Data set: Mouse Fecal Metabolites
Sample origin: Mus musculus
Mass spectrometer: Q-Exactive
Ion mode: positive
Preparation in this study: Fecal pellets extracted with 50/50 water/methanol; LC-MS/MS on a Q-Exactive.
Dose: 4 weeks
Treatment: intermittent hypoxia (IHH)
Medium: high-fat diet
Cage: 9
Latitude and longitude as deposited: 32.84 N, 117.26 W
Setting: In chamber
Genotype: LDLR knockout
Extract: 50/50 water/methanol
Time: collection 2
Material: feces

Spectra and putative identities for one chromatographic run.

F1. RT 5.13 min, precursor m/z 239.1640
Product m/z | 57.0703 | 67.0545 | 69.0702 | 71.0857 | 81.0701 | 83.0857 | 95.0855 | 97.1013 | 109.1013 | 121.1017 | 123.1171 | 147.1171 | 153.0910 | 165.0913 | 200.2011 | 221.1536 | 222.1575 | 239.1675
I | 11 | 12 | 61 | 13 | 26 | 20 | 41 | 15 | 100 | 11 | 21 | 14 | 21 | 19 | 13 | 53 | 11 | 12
label | C4H9+ | C5H7+ | C5H9+ | - | C6H9+ | C6H11+ | C7H11+ | C7H13+ | C8H13+ | C9H13+ | C9H15+ | C11H15+ (C3H8O3 lost) | C9H13O2+ (C5H10O lost) | C10H13O2+ (C4H10O lost) | - | C14H21O2+ (H2O lost) | - | -
Result: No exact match. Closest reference: 1-methyl-4-(6-methylhept-5-en-2-yl)-2,3-dioxabicyclo[2.2.2]oct-5-ene, CC(C)=CCCC(C)C12C=CC(C)(CC1)OO2 ([M+H]+ 237.1849), shifted by +1.9793 (+O -CH2). That gives C14H22O3 ([M+H]+). The scaffold is a hypothesis.

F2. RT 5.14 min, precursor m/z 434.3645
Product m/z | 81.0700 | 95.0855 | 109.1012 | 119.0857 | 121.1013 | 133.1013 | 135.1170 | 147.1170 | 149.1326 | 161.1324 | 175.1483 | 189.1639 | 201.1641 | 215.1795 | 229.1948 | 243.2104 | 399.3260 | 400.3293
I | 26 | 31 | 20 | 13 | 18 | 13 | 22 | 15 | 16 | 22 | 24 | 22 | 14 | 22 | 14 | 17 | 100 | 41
label | C6H9+ | C7H11+ | C8H13+ | C9H11+ | C9H13+ | C10H13+ | C10H15+ | C11H15+ | C11H17+ | C12H17+ | C13H19+ | C14H21+ | C15H21+ | C16H23+ | C17H25+ | C18H27+ | C27H43O2+ (H2O + NH3 lost) | -
Result: Ion formula C27H48NO3+; adduct and structure open.
Ranked candidates for C27H44O3 [M+NH4]+: 3-hydroxy-5-cholestenoic acid, CC(CCCC(C)C1CCC2C3CC=C4CC(O)CCC4(C)C3CCC12C)C(=O)O: 0.30 | something else: 0.70

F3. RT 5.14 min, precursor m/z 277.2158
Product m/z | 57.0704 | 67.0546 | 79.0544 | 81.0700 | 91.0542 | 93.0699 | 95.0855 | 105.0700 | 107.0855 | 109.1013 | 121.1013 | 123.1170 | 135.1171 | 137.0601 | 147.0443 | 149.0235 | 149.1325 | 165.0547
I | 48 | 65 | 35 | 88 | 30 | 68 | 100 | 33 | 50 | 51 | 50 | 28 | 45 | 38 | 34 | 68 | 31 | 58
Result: No confident match or formula.

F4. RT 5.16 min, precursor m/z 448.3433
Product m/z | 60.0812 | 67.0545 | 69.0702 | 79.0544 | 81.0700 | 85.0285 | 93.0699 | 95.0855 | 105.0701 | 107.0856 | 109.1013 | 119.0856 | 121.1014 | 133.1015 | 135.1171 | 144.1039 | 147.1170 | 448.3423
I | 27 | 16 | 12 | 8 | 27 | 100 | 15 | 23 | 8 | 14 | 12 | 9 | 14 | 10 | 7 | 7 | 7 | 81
label | C3H10N+ | C5H7+ | C5H9+ | C6H7+ | C6H9+ | C4H5O2+ | C7H9+ | C7H11+ | C8H9+ | C8H11+ | C8H13+ | C9H11+ | C9H13+ | C10H13+ | C10H15+ | - | C11H15+ | precursor
Result: CAR 20:4, C27H45NO4, [M+H]+ (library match). The chain is known only by its carbons and double bonds.

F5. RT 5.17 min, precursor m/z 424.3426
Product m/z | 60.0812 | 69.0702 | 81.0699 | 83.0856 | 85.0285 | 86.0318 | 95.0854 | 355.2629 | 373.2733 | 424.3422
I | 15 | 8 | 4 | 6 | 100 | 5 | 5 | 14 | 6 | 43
label | C3H10N+ | C5H9+ | C6H9+ | C6H11+ | C4H5O2+ | - | C7H11+ | - | - | precursor
Result: Ion formula C25H46NO4+; adduct and structure open. Likely class: Fatty Acyls.

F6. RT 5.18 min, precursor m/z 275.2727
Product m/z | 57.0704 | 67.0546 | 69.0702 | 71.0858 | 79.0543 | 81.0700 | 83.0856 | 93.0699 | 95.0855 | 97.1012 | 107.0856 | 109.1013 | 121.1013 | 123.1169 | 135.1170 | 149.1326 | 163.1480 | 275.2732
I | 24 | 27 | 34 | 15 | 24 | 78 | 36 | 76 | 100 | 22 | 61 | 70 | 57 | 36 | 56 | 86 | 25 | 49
label | C4H9+ | C5H7+ | C5H9+ | C5H11+ | C6H7+ | C6H9+ | C6H11+ | C7H9+ | C7H11+ | C7H13+ | C8H11+ | C8H13+ | C9H13+ | C9H15+ | C10H15+ | C11H17+ | C12H19+ | precursor
Result: Ion formula C20H35+; adduct and structure open.

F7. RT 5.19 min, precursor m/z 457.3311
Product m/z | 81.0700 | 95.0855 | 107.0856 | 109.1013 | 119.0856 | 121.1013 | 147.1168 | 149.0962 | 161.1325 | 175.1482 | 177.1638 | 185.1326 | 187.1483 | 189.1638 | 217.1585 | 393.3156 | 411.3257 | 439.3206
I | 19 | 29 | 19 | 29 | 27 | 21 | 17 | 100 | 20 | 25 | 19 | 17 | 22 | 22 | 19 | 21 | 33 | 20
label | C6H9+ | C7H11+ | C8H11+ | C8H13+ | C9H11+ | C9H13+ | C11H15+ | C10H13O+ | C12H17+ | C13H19+ | C13H21+ | C14H17+ | C14H19+ | C14H21+ | C15H21O+ | C28H41O+ (CH2O2 + H2O lost) | C28H43O2+ (CH2O2 lost) | C29H43O3+ (H2O lost)
Result: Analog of Betulonic acid (C=C(C)C1CCC2(C(=O)O)CCC3(C)C(CCC4C5(C)CCC(=O)C(C)(C)C5CCC43C)C12); mass difference +1.9793, +O -CH2. Likely C29H44O4, observed as [M+H]+. The scaffold is a hypothesis.

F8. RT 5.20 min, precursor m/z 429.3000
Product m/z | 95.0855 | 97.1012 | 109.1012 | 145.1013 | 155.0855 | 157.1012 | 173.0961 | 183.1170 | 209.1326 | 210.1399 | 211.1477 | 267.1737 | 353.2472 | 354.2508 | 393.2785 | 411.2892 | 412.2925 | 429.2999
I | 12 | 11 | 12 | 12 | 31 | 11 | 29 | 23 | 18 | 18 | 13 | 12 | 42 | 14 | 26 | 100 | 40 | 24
label | C7H11+ | C7H13+ | C8H13+ | C11H13+ | C12H11+ | C12H13+ | C12H13O+ | C14H15+ | C16H17+ | C16H18+• | C16H19+ | C19H23O+ | C24H33O2+ (C3H8O2 lost) | - | C27H37O2+ (2 H2O lost) | C27H39O3+ (H2O lost) | - | precursor
Result: Ion formula C27H41O4+; adduct and structure open.

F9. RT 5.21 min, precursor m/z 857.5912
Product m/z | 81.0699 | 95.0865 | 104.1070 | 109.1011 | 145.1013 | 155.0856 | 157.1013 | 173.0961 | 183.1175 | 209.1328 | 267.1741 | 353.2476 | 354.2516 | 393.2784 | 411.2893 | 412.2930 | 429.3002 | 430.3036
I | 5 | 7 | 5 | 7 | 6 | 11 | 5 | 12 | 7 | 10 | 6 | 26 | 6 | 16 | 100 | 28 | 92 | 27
label | C6H9+ | C7H11+ | - | C8H13+ | C11H13+ | C12H11+ | C12H13+ | C12H13O+ | C14H15+ | C16H17+ | C19H23O+ | C24H33O2+ | - | C27H37O2+ | C27H39O3+ | - | C27H41O4+ | -
Result: Ion formula C54H81O8+; adduct and structure open. Another ion of the same compound would help confirm this.

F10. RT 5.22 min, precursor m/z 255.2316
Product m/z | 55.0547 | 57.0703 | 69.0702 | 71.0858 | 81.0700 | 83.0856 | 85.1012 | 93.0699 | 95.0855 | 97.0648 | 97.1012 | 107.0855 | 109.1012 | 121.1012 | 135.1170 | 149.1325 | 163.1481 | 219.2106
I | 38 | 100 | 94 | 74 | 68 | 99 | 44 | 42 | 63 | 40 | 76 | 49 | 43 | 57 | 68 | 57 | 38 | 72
label | C4H7+ | C4H9+ | C5H9+ | C5H11+ | C6H9+ | C6H11+ | C6H13+ | C7H9+ | C7H11+ | C6H9O+ | C7H13+ | C8H11+ | C8H13+ | C9H13+ | C10H15+ | - | - | C16H27+ (2 H2O lost)
Result: Ion formula C16H31O2+; adduct and structure open.

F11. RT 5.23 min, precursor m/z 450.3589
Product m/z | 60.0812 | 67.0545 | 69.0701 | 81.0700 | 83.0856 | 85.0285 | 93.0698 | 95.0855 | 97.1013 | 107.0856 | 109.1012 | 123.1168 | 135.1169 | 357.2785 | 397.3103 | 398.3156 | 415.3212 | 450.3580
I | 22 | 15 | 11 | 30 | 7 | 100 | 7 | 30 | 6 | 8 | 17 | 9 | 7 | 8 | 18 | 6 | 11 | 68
label | C3H10N+ | C5H7+ | C5H9+ | C6H9+ | C6H11+ | C4H5O2+ | C7H9+ | C7H11+ | C7H13+ | C8H11+ | C8H13+ | C9H15+ | C10H15+ | C24H37O2+ (C3H11NO2 lost) | C27H41O2+ (2 H2O + NH3 lost) | - | C27H43O3+ (H2O + NH3 lost) | precursor
Result: Ion formula C27H48NO4+; adduct and structure open.

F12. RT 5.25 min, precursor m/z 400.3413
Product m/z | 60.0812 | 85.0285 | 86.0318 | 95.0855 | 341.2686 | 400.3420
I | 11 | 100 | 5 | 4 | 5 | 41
label | C3H10N+ | C4H5O2+ | - | C7H11+ | C20H37O4+ (C3H9N lost) | precursor
Result: Ion formula C23H46NO4+; adduct and structure open. Likely class: Fatty Acyls.

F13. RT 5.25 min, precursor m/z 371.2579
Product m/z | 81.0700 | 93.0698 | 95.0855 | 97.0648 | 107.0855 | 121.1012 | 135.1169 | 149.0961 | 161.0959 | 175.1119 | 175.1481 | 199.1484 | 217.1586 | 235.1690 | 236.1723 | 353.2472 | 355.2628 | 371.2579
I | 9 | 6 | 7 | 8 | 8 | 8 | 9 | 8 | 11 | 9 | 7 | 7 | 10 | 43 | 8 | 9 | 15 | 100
label | C6H9+ | C7H9+ | C7H11+ | C6H9O+ | C8H11+ | C9H13+ | C10H15+ | C10H13O+ | C11H13O+ | C12H15O+ | C13H19+ | C15H19+ | C15H21O+ | C15H23O2+ | - | C24H33O2+ (H2O lost) | - | precursor
Result: Ion formula C24H35O3+; adduct and structure open. Likely class: Steroids and steroid derivatives.

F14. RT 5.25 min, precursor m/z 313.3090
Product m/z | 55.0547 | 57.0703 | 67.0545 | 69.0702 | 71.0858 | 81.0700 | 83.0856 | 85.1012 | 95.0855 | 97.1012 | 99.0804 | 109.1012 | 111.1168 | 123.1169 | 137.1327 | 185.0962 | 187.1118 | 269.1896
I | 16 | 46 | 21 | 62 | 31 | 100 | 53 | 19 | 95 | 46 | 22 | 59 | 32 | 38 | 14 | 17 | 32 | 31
label | C4H7+ | C4H9+ | C5H7+ | C5H9+ | C5H11+ | C6H9+ | C6H11+ | C6H13+ | C7H11+ | C7H13+ | C6H11O+ | C8H13+ | C8H15+ | C9H15+ | C10H17+ | - | - | -
Result: Ion C20H41O2+, likely [M+H]+ of C20H40O2; structure open.

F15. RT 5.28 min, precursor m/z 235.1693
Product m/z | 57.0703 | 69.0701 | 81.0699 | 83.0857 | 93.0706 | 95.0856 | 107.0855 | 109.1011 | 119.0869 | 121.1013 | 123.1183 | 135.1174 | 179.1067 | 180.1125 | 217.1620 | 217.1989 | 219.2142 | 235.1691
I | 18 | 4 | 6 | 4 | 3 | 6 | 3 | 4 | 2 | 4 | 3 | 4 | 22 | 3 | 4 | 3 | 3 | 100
label | C4H9+ | C5H9+ | C6H9+ | C6H11+ | C7H9+ | C7H11+ | C8H11+ | C8H13+ | - | C9H13+ | - | C10H15+ | C11H15O2+ (C4H8 lost) | - | - | - | - | precursor
Result: Ion C15H23O2+, likely [M+H]+ of C15H22O2; structure open.
Ranked candidates for C15H22O2 [M+H]+: 3,5-Ditert-butyl-4-hydroxybenzaldehyde, CC(C)(C)c1cc(C=O)cc(C(C)(C)C)c1O: 0.22 | 3,5-Di-tert-butylsalicylaldehyde, CC(C)(C)c1cc(C=O)c(O)c(C(C)(C)C)c1: 0.13 | 3,5-Di-tert-butylbenzoic acid, CC(C)(C)c1cc(C(=O)O)cc(C(C)(C)C)c1: 0.04 | something else: 0.61

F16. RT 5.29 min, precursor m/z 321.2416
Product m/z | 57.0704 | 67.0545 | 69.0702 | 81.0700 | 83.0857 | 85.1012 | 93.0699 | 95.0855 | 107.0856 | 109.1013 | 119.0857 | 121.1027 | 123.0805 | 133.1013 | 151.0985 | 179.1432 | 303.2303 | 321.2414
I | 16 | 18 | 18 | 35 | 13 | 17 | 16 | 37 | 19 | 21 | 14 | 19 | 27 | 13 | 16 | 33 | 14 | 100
label | C4H9+ | C5H7+ | C5H9+ | C6H9+ | C6H11+ | C6H13+ | C7H9+ | C7H11+ | C8H11+ | C8H13+ | C9H11+ | - | C8H11O+ | C10H13+ | - | C12H19O+ | C20H31O2+ (H2O lost) | precursor
Result: Ion formula C20H33O3+; adduct and structure open.

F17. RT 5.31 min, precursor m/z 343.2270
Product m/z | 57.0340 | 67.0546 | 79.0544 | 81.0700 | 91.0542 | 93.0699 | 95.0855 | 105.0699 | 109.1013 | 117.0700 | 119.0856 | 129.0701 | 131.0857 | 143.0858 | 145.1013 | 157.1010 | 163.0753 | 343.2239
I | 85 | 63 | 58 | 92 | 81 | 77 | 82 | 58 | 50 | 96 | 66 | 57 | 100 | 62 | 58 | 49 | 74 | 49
label | C3H5O+ | C5H7+ | C6H7+ | C6H9+ | C7H7+ | C7H9+ | C7H11+ | C8H9+ | C8H13+ | C9H9+ | C9H11+ | C10H9+ | C10H11+ | C11H11+ | C11H13+ | C12H13+ | C10H11O2+ | precursor
Result: Ion formula C22H31O3+; adduct and structure open.

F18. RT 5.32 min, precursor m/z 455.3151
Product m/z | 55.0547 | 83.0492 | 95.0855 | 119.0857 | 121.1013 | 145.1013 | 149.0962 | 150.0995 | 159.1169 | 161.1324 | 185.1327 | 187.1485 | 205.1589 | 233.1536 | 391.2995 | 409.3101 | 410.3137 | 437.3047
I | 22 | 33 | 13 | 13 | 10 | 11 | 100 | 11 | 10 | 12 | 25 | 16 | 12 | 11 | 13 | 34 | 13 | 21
label | C4H7+ | C5H7O+ | C7H11+ | C9H11+ | C9H13+ | C11H13+ | C10H13O+ | - | C12H15+ | C12H17+ | C14H17+ | C14H19+ | C14H21O+ | C15H21O2+ | C28H39O+ (CH2O2 + H2O lost) | C28H41O2+ (CH2O2 lost) | - | C29H41O3+ (H2O lost)
Result: Ion formula C29H43O4+; adduct and structure open.

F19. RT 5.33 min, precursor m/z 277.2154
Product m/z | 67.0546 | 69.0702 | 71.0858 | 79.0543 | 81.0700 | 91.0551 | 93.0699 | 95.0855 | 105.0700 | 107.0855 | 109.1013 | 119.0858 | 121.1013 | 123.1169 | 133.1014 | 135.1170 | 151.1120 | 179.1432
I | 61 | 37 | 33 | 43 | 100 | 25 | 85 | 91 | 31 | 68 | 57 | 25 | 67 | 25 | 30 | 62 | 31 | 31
label | C5H7+ | C5H9+ | C5H11+ | C6H7+ | C6H9+ | C7H7+ | C7H9+ | C7H11+ | C8H9+ | C8H11+ | C8H13+ | C9H11+ | C9H13+ | C9H15+ | C10H13+ | C10H15+ | C10H15O+ | -
Result: [M+H]+ of FA 18:4, C18H28O2; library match, given at the level the spectrum supports. The chain is known only by its carbons and double bonds.

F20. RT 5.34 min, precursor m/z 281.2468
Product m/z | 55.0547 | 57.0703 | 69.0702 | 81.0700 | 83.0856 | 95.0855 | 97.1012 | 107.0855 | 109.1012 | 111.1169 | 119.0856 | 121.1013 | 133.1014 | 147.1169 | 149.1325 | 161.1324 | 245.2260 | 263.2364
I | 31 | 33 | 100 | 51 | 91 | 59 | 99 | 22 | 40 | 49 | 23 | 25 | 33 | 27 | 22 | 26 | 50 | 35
label | C4H7+ | C4H9+ | C5H9+ | C6H9+ | C6H11+ | C7H11+ | C7H13+ | C8H11+ | C8H13+ | C8H15+ | C9H11+ | C9H13+ | C10H13+ | C11H15+ | C11H17+ | - | C18H29+ (2 H2O lost) | C18H31O+ (H2O lost)
Result: Ion formula C18H33O2+; adduct and structure open.

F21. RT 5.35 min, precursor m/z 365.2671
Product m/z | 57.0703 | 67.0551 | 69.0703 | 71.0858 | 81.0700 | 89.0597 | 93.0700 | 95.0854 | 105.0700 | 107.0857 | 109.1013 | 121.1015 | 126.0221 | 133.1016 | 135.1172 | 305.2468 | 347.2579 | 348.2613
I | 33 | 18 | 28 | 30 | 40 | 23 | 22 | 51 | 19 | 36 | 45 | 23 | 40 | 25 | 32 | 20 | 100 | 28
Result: Not annotated.

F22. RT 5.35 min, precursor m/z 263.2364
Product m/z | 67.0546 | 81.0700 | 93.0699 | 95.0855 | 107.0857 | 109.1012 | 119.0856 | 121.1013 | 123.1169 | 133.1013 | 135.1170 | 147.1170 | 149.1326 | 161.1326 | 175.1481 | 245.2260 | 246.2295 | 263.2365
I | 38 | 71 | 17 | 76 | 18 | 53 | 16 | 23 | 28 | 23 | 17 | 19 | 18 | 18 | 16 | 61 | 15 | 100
label | C5H7+ | C6H9+ | C7H9+ | C7H11+ | C8H11+ | C8H13+ | C9H11+ | C9H13+ | C9H15+ | C10H13+ | C10H15+ | C11H15+ | C11H17+ | C12H17+ | C13H19+ (C5H12O lost) | C18H29+ (H2O lost) | - | precursor
Result: Ion formula C18H31O+; adduct and structure open.

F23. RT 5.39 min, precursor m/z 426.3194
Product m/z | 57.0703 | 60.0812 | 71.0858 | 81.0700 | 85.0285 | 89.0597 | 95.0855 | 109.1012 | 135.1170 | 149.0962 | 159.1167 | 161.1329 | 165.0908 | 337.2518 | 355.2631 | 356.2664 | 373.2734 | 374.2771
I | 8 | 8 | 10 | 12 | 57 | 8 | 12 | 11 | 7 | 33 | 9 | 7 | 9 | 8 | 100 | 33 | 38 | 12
label | C4H9+ | C3H10N+ | C5H11+ | C6H9+ | C4H5O2+ | - | C7H11+ | C8H13+ | C10H15+ | C10H13O+ | C12H15+ | C12H17+ | C10H13O2+ | C24H33O+ (H11NO4 lost) | C24H35O2+ (H9NO3 lost) | - | C24H37O3+ (2 H2O + NH3 lost) | -
Result: acylcarnitine; CAR 17:2;O; C24H43NO5; [M+H]+.

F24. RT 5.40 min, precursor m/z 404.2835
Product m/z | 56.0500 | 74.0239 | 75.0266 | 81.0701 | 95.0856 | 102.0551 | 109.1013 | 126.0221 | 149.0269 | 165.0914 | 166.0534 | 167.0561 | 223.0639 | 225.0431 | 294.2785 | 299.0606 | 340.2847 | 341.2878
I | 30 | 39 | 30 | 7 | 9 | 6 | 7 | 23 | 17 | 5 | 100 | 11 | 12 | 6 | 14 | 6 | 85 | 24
label | C3H6N+ | C2H4NO2+ | C3H7S+ | C6H9+ | C7H11+ | C4H8NO2+ | C8H13+ | C2H8NO3S+ | C5H9O3S+ | C10H13O2+ | C5H12NO3S+ | - | - | - | C19H36NO+ | - | C20H38NO3+ (CH4OS lost) | -
Result: Ion C21H42NO4S+, likely [M+H]+ of C21H41NO4S; structure open.
Ranked candidates for C21H41NO4S [M+H]+: 2-(hexadecanoylamino)-4-methylsulfinylbutanoic acid, CCCCCCCCCCCCCCCC(=O)NC(CCS(C)=O)C(=O)O (in silico): 0.15 | something else: 0.85

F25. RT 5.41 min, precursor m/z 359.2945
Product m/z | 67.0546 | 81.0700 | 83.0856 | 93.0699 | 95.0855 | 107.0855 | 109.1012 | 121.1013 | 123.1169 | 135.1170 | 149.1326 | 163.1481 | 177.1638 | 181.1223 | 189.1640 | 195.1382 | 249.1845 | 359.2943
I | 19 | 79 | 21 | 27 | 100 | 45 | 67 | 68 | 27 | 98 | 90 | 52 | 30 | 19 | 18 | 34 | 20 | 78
label | C5H7+ | C6H9+ | C6H11+ | C7H9+ | C7H11+ | C8H11+ | C8H13+ | C9H13+ | C9H15+ | C10H15+ | C11H17+ | C12H19+ | C13H21+ | C11H17O2+ | C14H21+ | C12H19O2+ | C16H25O2+ | precursor
Result: Lithocholic acid, C24H40O3, [M+H-H2O]+, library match (level 2). SMILES C1CC2C(CCC3CC(O)CCC32C)C2CCC(C(C)CCC(=O)O)C12C A positional isomer or stereoisomer could give the same spectrum.

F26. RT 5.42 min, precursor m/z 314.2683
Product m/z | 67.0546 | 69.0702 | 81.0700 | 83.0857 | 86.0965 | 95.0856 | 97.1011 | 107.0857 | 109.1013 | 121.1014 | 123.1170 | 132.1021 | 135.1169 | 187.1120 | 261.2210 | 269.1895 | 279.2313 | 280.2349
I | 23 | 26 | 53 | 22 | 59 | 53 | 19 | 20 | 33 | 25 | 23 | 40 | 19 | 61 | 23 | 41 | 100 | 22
label | C5H7+ | C5H9+ | C6H9+ | C6H11+ | - | C7H11+ | C7H13+ | C8H11+ | C8H13+ | C9H13+ | C9H15+ | - | C10H15+ | - | C18H29O+ (2 H2O + NH3 lost) | - | C18H31O2+ (H2O + NH3 lost) | -
Result: Ion formula C18H36NO3+; adduct and structure open.

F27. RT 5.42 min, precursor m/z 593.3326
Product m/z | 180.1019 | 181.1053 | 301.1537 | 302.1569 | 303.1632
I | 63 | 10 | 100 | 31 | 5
label | C10H14NO2+ | - | C17H21N2O3+ | - | -
Result: Ion formula C33H45N4O6+; adduct and structure open.

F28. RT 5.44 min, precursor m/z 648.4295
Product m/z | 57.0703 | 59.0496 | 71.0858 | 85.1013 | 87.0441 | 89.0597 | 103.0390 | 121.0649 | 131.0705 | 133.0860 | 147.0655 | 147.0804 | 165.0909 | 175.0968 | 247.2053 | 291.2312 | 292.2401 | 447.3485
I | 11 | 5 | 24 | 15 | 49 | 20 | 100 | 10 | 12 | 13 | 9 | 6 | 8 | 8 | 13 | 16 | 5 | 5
label | C4H9+ | - | C5H11+ | C6H13+ | C4H7O2+ | C4H9O2+ | C4H7O3+ | C8H9O+ | C6H11O3+ | C6H13O3+ | C6H11O4+ | C10H11O+ | C10H13O2+ | C8H15O4+ | C17H27O+ | C19H31O2+ | - | -
Result: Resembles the [M+NH4]+ spectrum of Nonoxynol-9 (CCCCCCCCCc1ccc(OCCOCCOCCOCCOCCOCCOCCOCCOCCO)cc1, m/z 634.4525); the precursor differs by +O -H2. Formula C33H58O11, [M+NH4]+. The scaffold is a hypothesis.

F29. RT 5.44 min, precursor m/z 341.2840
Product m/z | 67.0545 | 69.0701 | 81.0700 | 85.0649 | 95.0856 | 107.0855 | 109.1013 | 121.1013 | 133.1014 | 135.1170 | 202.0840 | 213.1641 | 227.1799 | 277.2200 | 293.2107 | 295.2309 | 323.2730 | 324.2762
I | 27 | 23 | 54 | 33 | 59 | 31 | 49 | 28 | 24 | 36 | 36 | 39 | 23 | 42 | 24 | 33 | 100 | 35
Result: No confident match or formula.
